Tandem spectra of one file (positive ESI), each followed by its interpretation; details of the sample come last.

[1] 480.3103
- mid: 107.0869
- high: 339.2899 [C21H39O3+] 152.0705 [C8H10NO2+] 69.0697 [C5H9+] 285.1237 123.1167 [C9H15+] 144.0802 [C10H10N+] 308.2951 [C20H38NO+] 135.1172 [C10H15+] 294.2212
Annotation?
Lipid: LPE 18:1 (C23H46NO7P, [M+H]+). Double-bond position and branching are not determined.

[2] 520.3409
- low: 166.0626 [C5H13NO3P+] 124.9997 [C2H6O4P+] 81.0698 [C6H9+] 119.0851 [C9H11+] 69.0696 [C5H9+] 59.0603
- mid: 60.0807 [C3H10N+]
- high: 184.0733 [C5H15NO4P+] 104.1071 [C5H14NO+] 86.0964 [C5H12N+]
Best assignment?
[M+H]+ of LPC 18:2, C26H50NO7P (rule-based lipid annotation).

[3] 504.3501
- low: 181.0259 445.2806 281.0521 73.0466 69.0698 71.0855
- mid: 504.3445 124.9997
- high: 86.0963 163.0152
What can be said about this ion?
Not annotated.

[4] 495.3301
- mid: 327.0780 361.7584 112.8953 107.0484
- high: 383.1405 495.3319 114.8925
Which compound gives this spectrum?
No confident match or formula.

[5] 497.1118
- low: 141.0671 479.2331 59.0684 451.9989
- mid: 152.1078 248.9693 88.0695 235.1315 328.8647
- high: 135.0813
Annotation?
No annotation.

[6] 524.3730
- low: 104.1069 59.0446 124.9993 197.9853
- mid: 86.0964 [C5H12N+]
- high: 184.0734 [C5H15NO4P+]
What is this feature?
Fragments are those of a lysophosphatidylcholine. Mass fits LPC 18:0, C26H54NO7P, as [M+H]+.

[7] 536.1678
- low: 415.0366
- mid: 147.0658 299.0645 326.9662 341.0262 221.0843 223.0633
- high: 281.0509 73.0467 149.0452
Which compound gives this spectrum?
Unknown.

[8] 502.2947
- mid: 81.0698 [C6H9+] 56.0493 [C3H6N+] 86.0967 [C5H12N+] 95.0523 133.9882
- high: 184.0742 [C5H15NO4P+] 58.0653 [C3H8N+] 202.0773 121.1012 [C9H13+] 133.1018 [C10H13+]
Best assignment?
lysophosphatidylcholine; LPC 17:4; C25H44NO7P; [M+H]+.

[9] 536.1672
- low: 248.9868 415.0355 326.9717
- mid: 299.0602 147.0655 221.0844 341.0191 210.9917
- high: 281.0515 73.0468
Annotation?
No confident match or formula.

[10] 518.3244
- low: 58.0650 72.0443
- mid: 313.2755 [C22H35N+•] 146.9816 [C2H5NaO4P+] 81.0697 [C6H9+] 86.0964 [C5H12N+] 97.1011
- high: 104.1072 [C5H14NO+] 459.2473 [C21H41NaO7P+] 184.0732
What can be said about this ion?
C24H50NO7P, [M+Na]+: LPC 16:0 or an isomer (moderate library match). Branching and the place of the chain on the backbone are not determined. Class: lysophosphatidylcholine.

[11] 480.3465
- low: 124.9996 [C2H6O4P+] 60.0806 [C3H10N+] 462.3353 [C24H49NO5P+]
- mid: 181.0256 [C5H10O5P+] 480.3440 [C24H51NO6P+ precursor] 240.0997 [C8H19NO5P+] 71.0729
- high: 104.1069 [C5H14NO+] 184.0736 [C5H15NO4P+] 86.0964 [C5H12N+]
Annotation?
Likely formula C24H50NO6P ([M+H]+, ion C24H51NO6P+). Class: Glycerophospholipids. Confidence 0.96.

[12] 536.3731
- mid: 282.0490 166.0629 [C5H13NO3P+] 196.9289 95.0863 [C7H11+] 124.9995 [C2H6O4P+]
- high: 281.0517 184.0733 [C5H15NO4P+] 147.0658 [C6H11O4+] 104.1070 [C5H14NO+] 73.0467
Annotation?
LPC 19:1, C27H54NO7P, [M+H]+; lysophosphatidylcholine by its class-specific fragments. Double-bond position and branching are not determined.

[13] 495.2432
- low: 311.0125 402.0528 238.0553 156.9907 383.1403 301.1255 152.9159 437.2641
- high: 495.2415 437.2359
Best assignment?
No annotation.

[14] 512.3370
- low: 183.1378 [C11H19O2+] 494.3271 283.2629 [C18H35O2+] 89.0596 [C4H9O2+] 211.1316 328.1133 128.9628
- mid: 104.1069 [C5H14NO+]
- high: 184.0733 [C5H15NO4P+] 86.0967 [C5H12N+]
What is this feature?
Ion formula C24H51NO8P+; adduct and structure open. Class: Glycerophospholipids. Confidence 0.99.

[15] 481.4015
- low: 81.0697 [C6H9+] 87.0439 86.0963 [C5H12N+] 84.0819
- mid: 481.4048 [C28H53N2O4+ precursor] 123.1173 [C9H15+] 342.2676 184.0736
- high: 58.0651 [C3H8N+] 140.1432 [C9H18N+]
Identity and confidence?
Putatively Bis(2,2,6,6-tetramethyl-4-piperidyl)sebacate (C28H52N2O4, [M+H]+): CC1(C)CC(OC(=O)CCCCCCCCC(=O)OC2CC(C)(C)NC(C)(C)C2)CC(C)(C)N1. Class: Lipids and lipid-like molecules / Fatty Acyls.

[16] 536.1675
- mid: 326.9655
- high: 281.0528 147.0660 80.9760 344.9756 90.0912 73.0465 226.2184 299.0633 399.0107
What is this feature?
Not annotated.

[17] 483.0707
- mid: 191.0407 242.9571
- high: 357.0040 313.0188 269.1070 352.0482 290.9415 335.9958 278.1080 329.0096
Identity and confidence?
Unknown.

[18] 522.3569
- low: 125.0001 [C2H6O4P+] 58.0649 [C3H8N+] 71.0736 339.2897 110.0802 143.0733
- mid: 86.0965 [C5H12N+] 60.0808 [C3H10N+]
- high: 184.0734 [C5H15NO4P+] 104.1071 [C5H14NO+]
What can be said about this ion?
Lipid: LPC 18:1 (C26H52NO7P, [M+H]+).

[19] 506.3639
- low: 57.0698 [C4H9+] 71.0856 [C5H11+] 95.0856 [C7H11+] 184.0731 [C5H15NO4P+]
- mid: 506.3608 [C26H53NO6P+ precursor] 163.0154 [C5H8O4P+] 447.2874 [C23H44O6P+] 124.9998 [C2H6O4P+] 71.0729
- high: 86.0965 [C5H12N+]
Identity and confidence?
Ion formula C26H53NO6P+; adduct and structure open. Class: Glycerophospholipids. Confidence 1.00.

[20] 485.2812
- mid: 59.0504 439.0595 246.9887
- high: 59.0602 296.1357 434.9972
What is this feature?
Unknown.

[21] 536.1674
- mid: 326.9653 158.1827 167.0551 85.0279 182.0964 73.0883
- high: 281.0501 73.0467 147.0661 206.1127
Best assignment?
No annotation.

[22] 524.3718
- low: 124.9996 [C2H6O4P+] 60.0806 [C3H10N+] 166.0634
- mid: 341.3048 [C21H41O3+]
- high: 104.1071 [C5H14NO+] 184.0734 [C5H15NO4P+] 86.0964 [C5H12N+]
Identity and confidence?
Lipid: LPC 18:0 (C26H54NO7P, [M+H]+).

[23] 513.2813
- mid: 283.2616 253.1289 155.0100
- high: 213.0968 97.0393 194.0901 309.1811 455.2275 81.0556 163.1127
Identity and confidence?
No confident match or formula.

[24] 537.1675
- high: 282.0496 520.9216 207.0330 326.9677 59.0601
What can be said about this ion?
Unknown.

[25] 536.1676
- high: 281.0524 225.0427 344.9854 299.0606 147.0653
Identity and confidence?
No confident match or formula.

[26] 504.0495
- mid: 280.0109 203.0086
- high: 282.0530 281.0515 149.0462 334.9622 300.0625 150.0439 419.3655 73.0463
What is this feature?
Not annotated.

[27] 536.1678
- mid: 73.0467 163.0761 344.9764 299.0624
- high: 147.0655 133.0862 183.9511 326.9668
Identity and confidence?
No annotation.

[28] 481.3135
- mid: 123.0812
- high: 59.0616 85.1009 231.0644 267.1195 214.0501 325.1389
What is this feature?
Unassigned.

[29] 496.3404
- low: 125.0014 313.2738 [C19H37O3+] 496.3465 258.1102 [C8H21NO6P+] 178.1307 478.3282 60.0813
- high: 184.0734 [C5H15NO4P+] 104.1069 [C5H14NO+] 86.0964 [C5H12N+]
Identity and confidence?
lysophosphatidylcholine; LPC 16:0; C24H50NO7P; [M+H]+. The spectrum gives chain length, not branching or attachment site.

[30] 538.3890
- low: 105.1109 58.0653 [C3H8N+] 60.0808 [C3H10N+] 71.0732 185.0778 97.0758
- mid: 86.0964 [C5H12N+] 125.0000 [C2H6O4P+]
- high: 104.1069 [C5H14NO+] 184.0731 [C5H15NO4P+]
Identity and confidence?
Lipid: LPC 19:0 (C27H56NO7P, [M+H]+).
